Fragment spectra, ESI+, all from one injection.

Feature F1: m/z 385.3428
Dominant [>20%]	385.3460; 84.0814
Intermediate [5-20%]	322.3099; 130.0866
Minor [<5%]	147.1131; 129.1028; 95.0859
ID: Likely formula C22H44N2O3 ([M+H]+, ion C22H45N2O3+). Class: Carboxylic acids and derivatives. It comes off at 5.1 min.
Chance of each structure for C22H44N2O3 [M+H]+: 2-amino-6-(hexadecanoylamino)hexanoic acid, CCCCCCCCCCCCCCCC(=O)NCCCCC(N)C(=O)O, p=0.18; Lys-C16:0, CCCCCCCCCCCCCCCC(=O)NC(CCCCN)C(=O)O, p=0.12; not listed, p=0.70
Peaks: m/z 84.0814 C5H10N+; m/z 130.0866 C6H12NO2+; m/z 385.3460 precursor

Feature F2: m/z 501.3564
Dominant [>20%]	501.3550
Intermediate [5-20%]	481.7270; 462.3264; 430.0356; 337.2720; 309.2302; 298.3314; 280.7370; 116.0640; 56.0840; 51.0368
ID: No confident match or formula. It comes off at 5.1 min.

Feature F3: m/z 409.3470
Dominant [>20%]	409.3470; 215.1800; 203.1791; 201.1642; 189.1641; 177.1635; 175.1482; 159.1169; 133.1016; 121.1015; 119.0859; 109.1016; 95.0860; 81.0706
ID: The ion is C29H45O+. It comes off at 5.1 min.
Peaks: m/z 81.0706 C6H9+; m/z 95.0860 C7H11+; m/z 109.1016 C8H13+; m/z 119.0859 C9H11+; m/z 121.1015 C9H13+; m/z 133.1016 C10H13+; m/z 159.1169 C12H15+; m/z 175.1482 C13H19+; m/z 177.1635 C13H21+; m/z 189.1641 C14H21+; m/z 201.1642 C15H21+; m/z 215.1800 C16H23+; m/z 409.3470 precursor

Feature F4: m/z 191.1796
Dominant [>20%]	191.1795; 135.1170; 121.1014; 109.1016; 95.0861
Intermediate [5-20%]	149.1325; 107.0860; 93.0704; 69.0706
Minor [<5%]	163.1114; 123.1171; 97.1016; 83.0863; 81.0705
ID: The ion is C14H23+. It comes off at 5.1 min.
Peaks: m/z 69.0706 C5H9+; m/z 81.0705 C6H9+; m/z 83.0863 C6H11+; m/z 93.0704 C7H9+; m/z 95.0861 C7H11+; m/z 97.1016 C7H13+; m/z 107.0860 C8H11+; m/z 109.1016 C8H13+; m/z 121.1014 C9H13+; m/z 123.1171 C9H15+; m/z 135.1170 C10H15+; m/z 149.1325 C11H17+; m/z 191.1795 precursor

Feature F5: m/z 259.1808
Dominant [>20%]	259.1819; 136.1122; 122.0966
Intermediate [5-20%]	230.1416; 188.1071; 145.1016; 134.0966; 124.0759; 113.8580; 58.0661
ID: The ion is C16H23N2O+. It comes off at 5.1 min.
Peaks: m/z 58.0661 C3H8N+; m/z 122.0966 C8H12N+; m/z 124.0759 C7H10NO+; m/z 134.0966 C9H12N+; m/z 136.1122 C9H14N+; m/z 145.1016 C11H13+; m/z 188.1071 C12H14NO+; m/z 230.1416 C14H18N2O+•; m/z 259.1819 precursor

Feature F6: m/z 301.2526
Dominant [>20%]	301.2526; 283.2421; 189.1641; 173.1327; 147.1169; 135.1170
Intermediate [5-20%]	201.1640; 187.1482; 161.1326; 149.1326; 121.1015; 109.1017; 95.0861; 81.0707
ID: The ion is C21H33O+. Class: Steroids and steroid derivatives. It comes off at 5.2 min.
Peaks: m/z 81.0707 C6H9+; m/z 95.0861 C7H11+; m/z 109.1017 C8H13+; m/z 121.1015 C9H13+; m/z 135.1170 C10H15+; m/z 147.1169 C11H15+; m/z 149.1326 C11H17+; m/z 161.1326 C12H17+; m/z 173.1327 C13H17+; m/z 187.1482 C14H19+; m/z 189.1641 C14H21+; m/z 201.1640 C15H21+; m/z 283.2421 C21H31+; m/z 301.2526 precursor

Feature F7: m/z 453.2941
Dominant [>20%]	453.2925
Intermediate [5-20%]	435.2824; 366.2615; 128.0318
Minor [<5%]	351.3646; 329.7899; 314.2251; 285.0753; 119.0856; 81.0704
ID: Likely formula C22H42N2O6 ([M+Na]+, ion C22H42N2NaO6+). It comes off at 5.3 min.
Chance of each structure for C22H42N2O6 [M+Na]+: N-3-hydroxy-13-methyl-hexadecanoyl glycyl-serine, CC(C)CCCCCCCCCCCC(O)CC(=O)NCC(=O)NC(CO)C(=O)O, p=0.09; CCCCCCCCCCCCCCCC(=O)NC(CO)C(=O)NC(CO)C(=O)O (in silico), p=0.04; not listed, p=0.87
Peaks: m/z 81.0704 C6H9+; m/z 119.0856 C9H11+; m/z 128.0318 C3H7NNaO3+; m/z 314.2251 C21H30O2+•; m/z 366.2615 C19H37NNaO4+; m/z 453.2925 precursor

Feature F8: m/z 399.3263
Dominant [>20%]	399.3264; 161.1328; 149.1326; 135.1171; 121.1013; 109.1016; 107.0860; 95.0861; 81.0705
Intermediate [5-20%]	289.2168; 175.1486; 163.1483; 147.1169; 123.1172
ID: Precursor ion composition C27H43O2+; no structure assigned. It comes off at 5.3 min.
Peaks: m/z 81.0705 C6H9+; m/z 95.0861 C7H11+; m/z 107.0860 C8H11+; m/z 109.1016 C8H13+; m/z 121.1013 C9H13+; m/z 123.1172 C9H15+; m/z 135.1171 C10H15+; m/z 147.1169 C11H15+; m/z 149.1326 C11H17+; m/z 161.1328 C12H17+; m/z 163.1483 C12H19+; m/z 175.1486 C13H19+; m/z 289.2168 C19H29O2+; m/z 399.3264 precursor

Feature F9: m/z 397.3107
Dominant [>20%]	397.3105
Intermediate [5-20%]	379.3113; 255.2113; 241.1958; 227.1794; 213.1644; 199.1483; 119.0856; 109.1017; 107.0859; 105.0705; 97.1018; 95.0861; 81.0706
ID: The ion is C27H41O2+. It comes off at 5.4 min.
Peaks: m/z 81.0706 C6H9+; m/z 95.0861 C7H11+; m/z 97.1018 C7H13+; m/z 105.0705 C8H9+; m/z 107.0859 C8H11+; m/z 109.1017 C8H13+; m/z 119.0856 C9H11+; m/z 199.1483 C15H19+; m/z 213.1644 C16H21+; m/z 227.1794 C17H23+; m/z 241.1958 C18H25+; m/z 255.2113 C19H27+; m/z 397.3105 precursor

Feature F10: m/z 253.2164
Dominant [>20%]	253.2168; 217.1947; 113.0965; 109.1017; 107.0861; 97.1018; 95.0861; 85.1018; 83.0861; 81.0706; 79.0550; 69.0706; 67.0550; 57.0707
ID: The ion is C16H29O2+. Class: Fatty Acyls. It comes off at 5.4 min.
Peaks: m/z 57.0707 C4H9+; m/z 67.0550 C5H7+; m/z 69.0706 C5H9+; m/z 79.0550 C6H7+; m/z 81.0706 C6H9+; m/z 83.0861 C6H11+; m/z 85.1018 C6H13+; m/z 95.0861 C7H11+; m/z 97.1018 C7H13+; m/z 107.0861 C8H11+; m/z 109.1017 C8H13+; m/z 113.0965 C7H13O+; m/z 253.2168 precursor

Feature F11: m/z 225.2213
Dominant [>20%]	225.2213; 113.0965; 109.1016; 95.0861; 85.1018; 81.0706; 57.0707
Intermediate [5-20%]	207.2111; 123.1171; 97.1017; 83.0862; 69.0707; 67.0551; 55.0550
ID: The ion is C15H29O+. It comes off at 5.4 min.
Peaks: m/z 55.0550 C4H7+; m/z 57.0707 C4H9+; m/z 67.0551 C5H7+; m/z 69.0707 C5H9+; m/z 81.0706 C6H9+; m/z 83.0862 C6H11+; m/z 85.1018 C6H13+; m/z 95.0861 C7H11+; m/z 97.1017 C7H13+; m/z 109.1016 C8H13+; m/z 113.0965 C7H13O+; m/z 123.1171 C9H15+; m/z 207.2111 C15H27+; m/z 225.2213 precursor

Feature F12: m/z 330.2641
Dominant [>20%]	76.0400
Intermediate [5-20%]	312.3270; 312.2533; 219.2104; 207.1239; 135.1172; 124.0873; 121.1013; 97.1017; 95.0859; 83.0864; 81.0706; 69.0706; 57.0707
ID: 3-hydroxyhexadecanoyl glycine, C18H35NO4, [M+H]+, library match (level 2). SMILES CCCCCCCCCCCCCC(O)CC(=O)NCC(=O)O Chain isomers are possible. Compound class: Carboxylic acids and derivatives. It comes off at 5.4 min.
Peaks: m/z 57.0707 C4H9+; m/z 69.0706 C5H9+; m/z 76.0400 C2H6NO2+; m/z 81.0706 C6H9+; m/z 83.0864 C6H11+; m/z 95.0859 C7H11+; m/z 97.1017 C7H13+; m/z 121.1013 C9H13+; m/z 135.1172 C10H15+; m/z 312.2533 C18H34NO3+

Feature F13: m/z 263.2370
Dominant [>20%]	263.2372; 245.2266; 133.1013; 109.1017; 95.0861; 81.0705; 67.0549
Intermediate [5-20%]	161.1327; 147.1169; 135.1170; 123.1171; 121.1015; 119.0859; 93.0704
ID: The ion is C18H31O+. Class: Fatty Acyls. It comes off at 5.4 min.
Peaks: m/z 67.0549 C5H7+; m/z 81.0705 C6H9+; m/z 93.0704 C7H9+; m/z 95.0861 C7H11+; m/z 109.1017 C8H13+; m/z 119.0859 C9H11+; m/z 121.1015 C9H13+; m/z 123.1171 C9H15+; m/z 133.1013 C10H13+; m/z 135.1170 C10H15+; m/z 147.1169 C11H15+; m/z 161.1327 C12H17+; m/z 245.2266 C18H29+; m/z 263.2372 precursor

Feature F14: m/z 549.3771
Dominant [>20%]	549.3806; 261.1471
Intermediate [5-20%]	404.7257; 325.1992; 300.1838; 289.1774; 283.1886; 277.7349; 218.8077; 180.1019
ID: No annotation. It comes off at 5.5 min.

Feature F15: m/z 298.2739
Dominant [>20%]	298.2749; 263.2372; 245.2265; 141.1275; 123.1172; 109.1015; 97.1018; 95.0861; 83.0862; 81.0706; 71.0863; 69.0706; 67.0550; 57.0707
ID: The ion is C18H36NO2+. Class: Fatty Acyls. It comes off at 5.5 min.
Peaks: m/z 57.0707 C4H9+; m/z 67.0550 C5H7+; m/z 69.0706 C5H9+; m/z 71.0863 C5H11+; m/z 81.0706 C6H9+; m/z 83.0862 C6H11+; m/z 95.0861 C7H11+; m/z 97.1018 C7H13+; m/z 109.1015 C8H13+; m/z 123.1172 C9H15+; m/z 141.1275 C9H17O+; m/z 245.2265 C18H29+; m/z 263.2372 C18H31O+; m/z 298.2749 precursor

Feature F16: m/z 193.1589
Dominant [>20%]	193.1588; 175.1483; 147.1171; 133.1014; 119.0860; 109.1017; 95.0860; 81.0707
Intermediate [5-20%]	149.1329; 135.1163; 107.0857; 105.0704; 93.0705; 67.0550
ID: The ion is C13H21O+. It comes off at 5.5 min.
Peaks: m/z 67.0550 C5H7+; m/z 81.0707 C6H9+; m/z 93.0705 C7H9+; m/z 95.0860 C7H11+; m/z 105.0704 C8H9+; m/z 107.0857 C8H11+; m/z 109.1017 C8H13+; m/z 119.0860 C9H11+; m/z 133.1014 C10H13+; m/z 135.1163 C10H15+; m/z 147.1171 C11H15+; m/z 149.1329 C11H17+; m/z 175.1483 C13H19+; m/z 193.1588 precursor

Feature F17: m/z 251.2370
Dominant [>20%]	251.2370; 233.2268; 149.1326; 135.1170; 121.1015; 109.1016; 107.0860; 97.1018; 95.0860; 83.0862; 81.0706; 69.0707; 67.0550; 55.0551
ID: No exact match. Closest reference: FA 18:1 ([M+H-H2O]+ 265.2526), shifted by -14.0157 (-CH2). Ion formula C17H31O+. It comes off at 5.5 min.
Peaks: m/z 55.0551 C4H7+; m/z 67.0550 C5H7+; m/z 69.0707 C5H9+; m/z 81.0706 C6H9+; m/z 83.0862 C6H11+; m/z 95.0860 C7H11+; m/z 97.1018 C7H13+; m/z 107.0860 C8H11+; m/z 109.1016 C8H13+; m/z 121.1015 C9H13+; m/z 135.1170 C10H15+; m/z 149.1326 C11H17+; m/z 233.2268 C17H29+; m/z 251.2370 precursor

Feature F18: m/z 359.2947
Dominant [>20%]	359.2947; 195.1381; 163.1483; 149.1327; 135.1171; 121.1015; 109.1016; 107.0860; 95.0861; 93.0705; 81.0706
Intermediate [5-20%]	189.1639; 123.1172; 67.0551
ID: Neutral formula C24H40O3 ([M+H-H2O]+); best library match Lithocholic acid, SMILES C(C)(CCC(=O)O)C1CCC2C3CCC4CC(O)CCC4(C)C3CCC12C. Compound class: Steroids and steroid derivatives. It comes off at 5.5 min.
Peaks: m/z 67.0551 C5H7+; m/z 81.0706 C6H9+; m/z 93.0705 C7H9+; m/z 95.0861 C7H11+; m/z 107.0860 C8H11+; m/z 109.1016 C8H13+; m/z 121.1015 C9H13+; m/z 123.1172 C9H15+; m/z 135.1171 C10H15+; m/z 149.1327 C11H17+; m/z 163.1483 C12H19+; m/z 189.1639 C14H21+; m/z 195.1381 C12H19O2+; m/z 359.2947 precursor

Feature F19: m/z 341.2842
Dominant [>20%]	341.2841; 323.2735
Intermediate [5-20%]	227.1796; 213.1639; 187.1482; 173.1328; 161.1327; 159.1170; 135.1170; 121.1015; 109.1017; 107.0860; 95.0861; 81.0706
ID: The ion is C24H37O+. Class: Steroids and steroid derivatives. It comes off at 5.5 min.
Chance of each structure: CC(CCC=O)C1CCC2C3CCC4CC(O)CCC4(C)C3=CCC12C as [M+H-H2O]+, p=0.04; CC(=O)CCCC1CCC2C3CC=C4CC(O)CCC4(C)C3CCC12C as [M+H-H2O]+, p=0.03; Lithocholic acid, CC(CCC(=O)O)C1CCC2C3CCC4CC(O)CCC4(C)C3CCC12C as [M+H-2H2O]+, p=0.03; not listed, p=0.90
Peaks: m/z 81.0706 C6H9+; m/z 95.0861 C7H11+; m/z 107.0860 C8H11+; m/z 109.1017 C8H13+; m/z 121.1015 C9H13+; m/z 135.1170 C10H15+; m/z 159.1170 C12H15+; m/z 161.1327 C12H17+; m/z 173.1328 C13H17+; m/z 187.1482 C14H19+; m/z 213.1639 C16H21+; m/z 227.1796 C17H23+; m/z 323.2735 C24H35+; m/z 341.2841 precursor

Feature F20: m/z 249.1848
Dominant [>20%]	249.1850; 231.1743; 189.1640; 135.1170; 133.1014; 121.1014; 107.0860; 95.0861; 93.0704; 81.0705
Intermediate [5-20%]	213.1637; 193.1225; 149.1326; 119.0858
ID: The ion is C16H25O2+. It comes off at 5.5 min.
Peaks: m/z 81.0705 C6H9+; m/z 93.0704 C7H9+; m/z 95.0861 C7H11+; m/z 107.0860 C8H11+; m/z 119.0858 C9H11+; m/z 121.1014 C9H13+; m/z 133.1014 C10H13+; m/z 135.1170 C10H15+; m/z 149.1326 C11H17+; m/z 189.1640 C14H21+; m/z 193.1225 C12H17O2+; m/z 213.1637 C16H21+; m/z 231.1743 C16H23O+; m/z 249.1850 precursor

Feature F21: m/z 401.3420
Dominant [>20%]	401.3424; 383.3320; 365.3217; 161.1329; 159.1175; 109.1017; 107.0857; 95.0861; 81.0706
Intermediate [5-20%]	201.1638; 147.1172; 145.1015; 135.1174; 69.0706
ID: The ion is C27H45O2+. Class: Steroids and steroid derivatives. It comes off at 5.5 min.
Chance of each structure: Calcidiol, C=C1CCC(O)CC1=CC=C1CCCC2(C)C1CCC2C(C)CCCC(C)(C)O as [M+H]+, p=0.26; CC(C=O)CCCC(C)C1CCC2C3=CCC4CC(O)CCC4(C)C3CCC21C as [M+H]+, p=0.14; 25-epoxycholesterol, CC(CCC1OC1(C)C)C1CCC2C3CC=C4CC(O)CCC4(C)C3CCC12C as [M+H]+, p=0.13; cholest-5-ene-3beta,7alpha,26-triol, CC(CO)CCCC(C)C1CCC2C3C(O)C=C4CC(O)CCC4(C)C3CCC12C as [M+H-H2O]+, p=0.10; cholesta-5,7-dien-3beta,25-diol, CC(CCCC(C)(C)O)C1CCC2C3=CC=C4CC(O)CCC4(C)C3CCC21C as [M+H]+, p=0.07; not listed, p=0.30
Peaks: m/z 69.0706 C5H9+; m/z 81.0706 C6H9+; m/z 95.0861 C7H11+; m/z 107.0857 C8H11+; m/z 109.1017 C8H13+; m/z 135.1174 C10H15+; m/z 145.1015 C11H13+; m/z 147.1172 C11H15+; m/z 159.1175 C12H15+; m/z 161.1329 C12H17+; m/z 201.1638 C15H21+; m/z 365.3217 C27H41+; m/z 383.3320 C27H43O+; m/z 401.3424 precursor

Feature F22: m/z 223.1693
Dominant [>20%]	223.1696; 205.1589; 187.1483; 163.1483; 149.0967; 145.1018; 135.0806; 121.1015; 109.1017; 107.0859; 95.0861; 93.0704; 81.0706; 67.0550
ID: The ion is C14H23O2+. It comes off at 5.6 min.
Peaks: m/z 67.0550 C5H7+; m/z 81.0706 C6H9+; m/z 93.0704 C7H9+; m/z 95.0861 C7H11+; m/z 107.0859 C8H11+; m/z 109.1017 C8H13+; m/z 121.1015 C9H13+; m/z 135.0806 C9H11O+; m/z 145.1018 C11H13+; m/z 149.0967 C10H13O+; m/z 163.1483 C12H19+; m/z 187.1483 C14H19+; m/z 205.1589 C14H21O+; m/z 223.1696 precursor

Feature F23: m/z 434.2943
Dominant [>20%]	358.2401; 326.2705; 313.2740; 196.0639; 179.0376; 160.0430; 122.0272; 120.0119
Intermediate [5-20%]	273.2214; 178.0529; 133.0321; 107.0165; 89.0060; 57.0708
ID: Likely formula C22H43NO5S ([M+H]+, ion C22H44NO5S+). Class: Carboxylic acids and derivatives. It comes off at 5.6 min.
Chance of each structure for C22H43NO5S [M+H]+: CCCCCCCCCCCCCCCC(=O)NC(CSCC(O)CO)C(=O)O, p=0.50; CCCCCCCCCCCCCCCC(=O)NC(CSC(CO)CO)C(=O)O, p=0.09; not listed, p=0.41
Peaks: m/z 57.0708 C4H9+; m/z 89.0060 C3H5OS+; m/z 107.0165 C3H7O2S+; m/z 120.0119 C3H6NO2S+; m/z 122.0272 C3H8NO2S+; m/z 133.0321 C5H9O2S+; m/z 160.0430 C6H10NO2S+; m/z 178.0529 C6H12NO3S+; m/z 179.0376 C6H11O4S+; m/z 196.0639 C6H14NO4S+; m/z 273.2214 C19H29O+; m/z 313.2740 C19H37O3+; m/z 326.2705 C19H36NO3+

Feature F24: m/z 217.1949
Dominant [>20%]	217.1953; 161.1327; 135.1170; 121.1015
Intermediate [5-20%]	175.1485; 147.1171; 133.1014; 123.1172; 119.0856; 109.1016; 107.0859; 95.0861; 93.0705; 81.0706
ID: The ion is C16H25+. It comes off at 5.6 min.
Peaks: m/z 81.0706 C6H9+; m/z 93.0705 C7H9+; m/z 95.0861 C7H11+; m/z 107.0859 C8H11+; m/z 109.1016 C8H13+; m/z 119.0856 C9H11+; m/z 121.1015 C9H13+; m/z 123.1172 C9H15+; m/z 133.1014 C10H13+; m/z 135.1170 C10H15+; m/z 147.1171 C11H15+; m/z 161.1327 C12H17+; m/z 175.1485 C13H19+; m/z 217.1953 precursor

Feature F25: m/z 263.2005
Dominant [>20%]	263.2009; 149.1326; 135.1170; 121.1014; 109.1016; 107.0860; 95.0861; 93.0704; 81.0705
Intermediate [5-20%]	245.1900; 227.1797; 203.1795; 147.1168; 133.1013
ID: The ion is C17H27O2+. It comes off at 5.6 min.
Peaks: m/z 81.0705 C6H9+; m/z 93.0704 C7H9+; m/z 95.0861 C7H11+; m/z 107.0860 C8H11+; m/z 109.1016 C8H13+; m/z 121.1014 C9H13+; m/z 133.1013 C10H13+; m/z 135.1170 C10H15+; m/z 147.1168 C11H15+; m/z 149.1326 C11H17+; m/z 203.1795 C15H23+; m/z 227.1797 C17H23+; m/z 245.1900 C17H25O+; m/z 263.2009 precursor

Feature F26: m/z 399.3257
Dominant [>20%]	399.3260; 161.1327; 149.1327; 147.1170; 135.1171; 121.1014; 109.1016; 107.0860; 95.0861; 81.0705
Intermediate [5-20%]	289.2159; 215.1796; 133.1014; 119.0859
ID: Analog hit: ChenoDeoxyCholic acid | CC(CCC(=O)O)C1CCC2C3C(O)CC4CC(O)CCC4(C)C3CCC12C | [M+H-2H2O]+ | delta +42.0470 | +C3H6. Ion formula C27H43O2+. It comes off at 5.6 min.
Peaks: m/z 81.0705 C6H9+; m/z 95.0861 C7H11+; m/z 107.0860 C8H11+; m/z 109.1016 C8H13+; m/z 119.0859 C9H11+; m/z 121.1014 C9H13+; m/z 133.1014 C10H13+; m/z 135.1171 C10H15+; m/z 147.1170 C11H15+; m/z 149.1327 C11H17+; m/z 161.1327 C12H17+; m/z 215.1796 C16H23+; m/z 399.3260 precursor

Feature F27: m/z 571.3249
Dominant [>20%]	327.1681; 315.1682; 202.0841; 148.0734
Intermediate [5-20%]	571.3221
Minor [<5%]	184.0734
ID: Not annotated. It comes off at 5.6 min.

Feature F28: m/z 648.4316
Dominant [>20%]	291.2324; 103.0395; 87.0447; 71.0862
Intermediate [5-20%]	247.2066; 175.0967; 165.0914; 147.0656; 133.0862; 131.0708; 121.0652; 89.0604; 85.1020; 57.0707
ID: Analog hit: Nonoxynol-9 | CCCCCCCCCc1ccc(OCCOCCOCCOCCOCCOCCOCCOCCOCCO)cc1 | [M+NH4]+ | delta +13.9793 | +O -H2. Formula C33H58O11, [M+NH4]+. Reads as CH2 oxidized to a carbonyl. The link is tentative. It comes off at 5.7 min.
Peaks: m/z 57.0707 C4H9+; m/z 71.0862 C5H11+; m/z 85.1020 C6H13+; m/z 87.0447 C4H7O2+; m/z 89.0604 C4H9O2+; m/z 103.0395 C4H7O3+; m/z 121.0652 C8H9O+; m/z 131.0708 C6H11O3+; m/z 133.0862 C6H13O3+; m/z 147.0656 C6H11O4+; m/z 165.0914 C10H13O2+; m/z 175.0967 C8H15O4+; m/z 247.2066 C17H27O+; m/z 291.2324 C19H31O2+

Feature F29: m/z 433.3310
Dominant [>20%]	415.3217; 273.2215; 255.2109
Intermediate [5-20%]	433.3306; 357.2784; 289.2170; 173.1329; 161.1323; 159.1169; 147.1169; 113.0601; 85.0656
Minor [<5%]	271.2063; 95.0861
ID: The ion is C27H45O4+. It comes off at 5.7 min.
Peaks: m/z 85.0656 C5H9O+; m/z 95.0861 C7H11+; m/z 113.0601 C6H9O2+; m/z 147.1169 C11H15+; m/z 159.1169 C12H15+; m/z 161.1323 C12H17+; m/z 173.1329 C13H17+; m/z 255.2109 C19H27+; m/z 271.2063 C19H27O+; m/z 273.2215 C19H29O+; m/z 289.2170 C19H29O2+; m/z 415.3217 C27H43O3+; m/z 433.3306 precursor

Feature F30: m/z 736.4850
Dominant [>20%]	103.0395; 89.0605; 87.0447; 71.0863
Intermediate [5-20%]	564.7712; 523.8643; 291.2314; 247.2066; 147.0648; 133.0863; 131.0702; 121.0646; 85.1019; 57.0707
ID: Likely formula C37H66O13 ([M+NH4]+, ion C37H70NO13+). Class: Phenol ethers. It comes off at 5.7 min.
Chance of each structure for C37H66O13 [M+NH4]+: CCCCCCCCCc1ccc(OCCOCCOCCOCCOCCOCCOCCOCCOCCOCCOCC(=O)O)cc1, p=0.45; CCC(C)CCC(CC)c1ccc(OCCOCCOCCOCCOCCOCCOCCOCCOCCOCCOCC(=O)O)cc1, p=0.07; not listed, p=0.48
Peaks: m/z 57.0707 C4H9+; m/z 71.0863 C5H11+; m/z 85.1019 C6H13+; m/z 87.0447 C4H7O2+; m/z 89.0605 C4H9O2+; m/z 103.0395 C4H7O3+; m/z 121.0646 C8H9O+; m/z 131.0702 C6H11O3+; m/z 133.0863 C6H13O3+; m/z 147.0648 C6H11O4+; m/z 247.2066 C17H27O+

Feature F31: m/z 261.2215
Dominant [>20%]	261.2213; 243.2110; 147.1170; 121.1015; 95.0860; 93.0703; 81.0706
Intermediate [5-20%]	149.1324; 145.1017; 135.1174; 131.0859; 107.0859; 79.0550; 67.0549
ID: The ion is C18H29O+. It comes off at 5.7 min.
Peaks: m/z 67.0549 C5H7+; m/z 79.0550 C6H7+; m/z 81.0706 C6H9+; m/z 93.0703 C7H9+; m/z 95.0860 C7H11+; m/z 107.0859 C8H11+; m/z 121.1015 C9H13+; m/z 131.0859 C10H11+; m/z 135.1174 C10H15+; m/z 145.1017 C11H13+; m/z 147.1170 C11H15+; m/z 149.1324 C11H17+; m/z 243.2110 C18H27+; m/z 261.2213 precursor

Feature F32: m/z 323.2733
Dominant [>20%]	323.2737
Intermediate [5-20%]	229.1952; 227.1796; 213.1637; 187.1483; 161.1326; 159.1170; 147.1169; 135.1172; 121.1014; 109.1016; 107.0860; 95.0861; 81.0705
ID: The ion is C24H35+. It comes off at 5.7 min.
Peaks: m/z 81.0705 C6H9+; m/z 95.0861 C7H11+; m/z 107.0860 C8H11+; m/z 109.1016 C8H13+; m/z 121.1014 C9H13+; m/z 135.1172 C10H15+; m/z 147.1169 C11H15+; m/z 159.1170 C12H15+; m/z 161.1326 C12H17+; m/z 187.1483 C14H19+; m/z 213.1637 C16H21+; m/z 227.1796 C17H23+; m/z 229.1952 C17H25+; m/z 323.2737 precursor

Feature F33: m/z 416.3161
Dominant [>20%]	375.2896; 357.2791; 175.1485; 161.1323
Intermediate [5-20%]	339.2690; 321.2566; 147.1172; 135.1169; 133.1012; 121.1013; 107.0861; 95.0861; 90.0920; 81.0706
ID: The ion is C26H42NO3+. It comes off at 5.7 min.
Peaks: m/z 81.0706 C6H9+; m/z 90.0920 C4H12NO+; m/z 95.0861 C7H11+; m/z 107.0861 C8H11+; m/z 121.1013 C9H13+; m/z 133.1012 C10H13+; m/z 135.1169 C10H15+; m/z 147.1172 C11H15+; m/z 161.1323 C12H17+; m/z 175.1485 C13H19+; m/z 339.2690 C24H35O+; m/z 357.2791 C24H37O2+; m/z 375.2896 C24H39O3+

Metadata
Sample origin: Homo sapiens
Acquired on: Q Exactive
Study design: Pilot study of an anti-inflammatory diet in patients with active rheumatoid arthritis. Plasma and fecal samples were collected from each patient at three time points (T1, T2, T3) during the diet. Food items and blanks were also run.
Run details: extract: methanol-water (1:1); clinical group: rheumatoid arthritis; time: visit T1; method: C18 reverse phase, ESI positive, Q Exactive; treatment: anti-inflammatory diet; material: feces
Study: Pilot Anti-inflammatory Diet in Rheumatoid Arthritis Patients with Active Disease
